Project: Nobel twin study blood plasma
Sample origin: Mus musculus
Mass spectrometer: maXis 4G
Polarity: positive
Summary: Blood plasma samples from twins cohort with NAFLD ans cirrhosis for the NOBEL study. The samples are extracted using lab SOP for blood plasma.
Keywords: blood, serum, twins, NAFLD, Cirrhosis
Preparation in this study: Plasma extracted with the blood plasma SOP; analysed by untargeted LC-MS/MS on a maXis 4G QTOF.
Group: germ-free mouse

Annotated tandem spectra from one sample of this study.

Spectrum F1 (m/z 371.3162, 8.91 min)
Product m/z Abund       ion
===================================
101.0619    19
111.0448    21          C6H7O2+
129.0548    100         C6H9O3+
147.0676    39
149.9590    7
193.0740    6
240.1081    8
240.9490    6
241.1838    15
273.1112    7
276.9369    7
279.2278    7
348.9991    7
369.2993    7
Best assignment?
Ion formula C22H43O4+; adduct and structure open.

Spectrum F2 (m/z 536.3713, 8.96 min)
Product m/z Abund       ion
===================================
104.1069    30          C5H14NO+
105.1169    12
121.1045    15
184.0748    93          C12H10NO+
199.0423    15
202.9596    13
271.1546    14
364.6774    21
419.2829    16
460.7480    13
464.0543    17
518.3486    13
534.8441    18
536.3699    100         C27H55NO7P+ (precursor)
Best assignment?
Lipid: LPC 19:1 (C27H54NO7P, [M+H]+).

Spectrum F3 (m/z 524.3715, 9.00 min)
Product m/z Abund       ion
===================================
86.0976     3
124.9998    6           C2H6O4P+
166.0660    2
184.0747    100         C12H10NO+
185.0765    5
186.0832    2
522.3566    2
524.3723    23          C26H55NO7P+ (precursor)
Annotation?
Ion formula C26H55NO7P+; adduct and structure open.

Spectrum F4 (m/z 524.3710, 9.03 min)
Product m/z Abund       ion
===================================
86.0980     2
125.0005    5           C2H6O4P+
184.0742    100         C5H15NO4P+
185.0773    6
524.3712    37          C26H55NO7P+ (precursor)
Which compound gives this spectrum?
Ion formula C26H55NO7P+; adduct and structure open.

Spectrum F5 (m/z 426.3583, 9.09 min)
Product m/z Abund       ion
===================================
85.0294     22
105.0692    2           C8H9+
144.1012    2           C7H14NO2+
157.0134    1
159.9140    2
269.1788    3
274.9597    1
290.1743    1
309.1097    2
312.9388    1
348.9503    1
367.2850    2           C22H39O4+ (loss of C3H9N)
368.9380    1
426.3580    100         C25H48NO4+ (precursor)
What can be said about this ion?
[M+H]+ of CAR 18:1, C25H47NO4 (rule-based lipid annotation).

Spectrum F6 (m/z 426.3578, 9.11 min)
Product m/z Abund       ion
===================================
85.0291     34          C4H5O2+
117.0712    2
129.0751    2
133.0527    2
165.1626    2
177.1594    2
183.0639    2
230.0157    2
265.2484    2
312.9422    2
333.1749    2
348.9238    3
393.1555    2
426.3566    100         C25H48NO4+ (precursor)
What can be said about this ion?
Ion formula C25H48NO4+; adduct and structure open.

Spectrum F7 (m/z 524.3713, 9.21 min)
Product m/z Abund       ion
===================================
86.0977     3
104.1080    27
125.0009    5
184.0743    59
185.0777    4
258.1103    1
341.3049    2
506.3615    4           C26H53NO6P+ (loss of H2O)
507.3630    2
524.3712    100         C26H55NO7P+ (precursor)
What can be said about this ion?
Lipid: LPC 18:0 (C26H54NO7P, [M+H]+).

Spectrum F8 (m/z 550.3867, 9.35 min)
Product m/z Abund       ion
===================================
104.1065    24          C5H14NO+
125.0006    12          C2H6O4P+
127.1125    2           C8H15O+
133.9717    5
171.0998    3
184.0743    55          C5H15NO4P+
185.0801    9
229.9248    3
513.0126    3
526.5027    4
526.9905    11
527.4952    5
532.3738    6           C28H55NO6P+ (loss of H2O)
550.3876    100         C28H57NO7P+ (precursor)
What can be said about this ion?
Level 3: LPC 20:1 | C28H56NO7P | [M+H]+.

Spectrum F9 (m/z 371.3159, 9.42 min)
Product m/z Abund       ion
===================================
95.0178     12
101.0613    19
111.0449    37          C6H7O2+
113.1324    11          C8H17+
129.0555    100         C6H9O3+
130.0623    17
147.0679    48
201.0201    11
222.0164    10
276.9189    10
298.3430    11
300.8611    14
324.3294    10
324.9005    14
Annotation?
Ion formula C22H43O4+; adduct and structure open.

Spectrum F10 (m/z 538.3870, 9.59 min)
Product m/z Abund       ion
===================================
86.0974     3           C5H12N+
87.1039     2
104.1077    32          C5H14NO+
125.0001    3
132.9996    2
166.0620    3           C5H13NO3P+
181.0831    2
184.0745    78
185.0771    5
258.1089    5           C8H21NO6P+
355.3268    4
520.3771    8           C27H55NO6P+ (loss of H2O)
521.3881    3
538.3891    100         C27H57NO7P+ (precursor)
What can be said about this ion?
LPC 19:0, C27H56NO7P, [M+H]+; lysophosphatidylcholine by its class-specific fragments.

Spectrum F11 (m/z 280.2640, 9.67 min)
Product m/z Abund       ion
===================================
81.0705     12          C6H9+
95.0858     52          C7H11+
100.0791    12
109.1052    35
121.1051    14
147.1166    20          C11H15+
151.1441    13
163.1482    24          C12H19+
165.1306    12
165.1639    14          C12H21+
245.2278    55
263.2382    100         C18H31O+ (loss of NH3)
264.2364    15
280.2652    66          C18H34NO+ (precursor)
What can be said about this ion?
Ion formula C18H34NO+; adduct and structure open.

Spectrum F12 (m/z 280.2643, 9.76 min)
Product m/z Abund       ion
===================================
81.0715     14
83.0862     10          C6H11+
95.0864     20          C7H11+
97.1031     8
109.1019    18          C8H13+
123.1189    10
137.1338    10
149.1333    10          C11H17+
175.1503    8
184.1727    8
245.2272    29          C18H29+ (loss of H2O + NH3)
263.2380    74          C18H31O+ (loss of NH3)
264.2412    19
280.2646    100         C18H34NO+ (precursor)
What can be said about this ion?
Ion formula C18H34NO+; adduct and structure open.
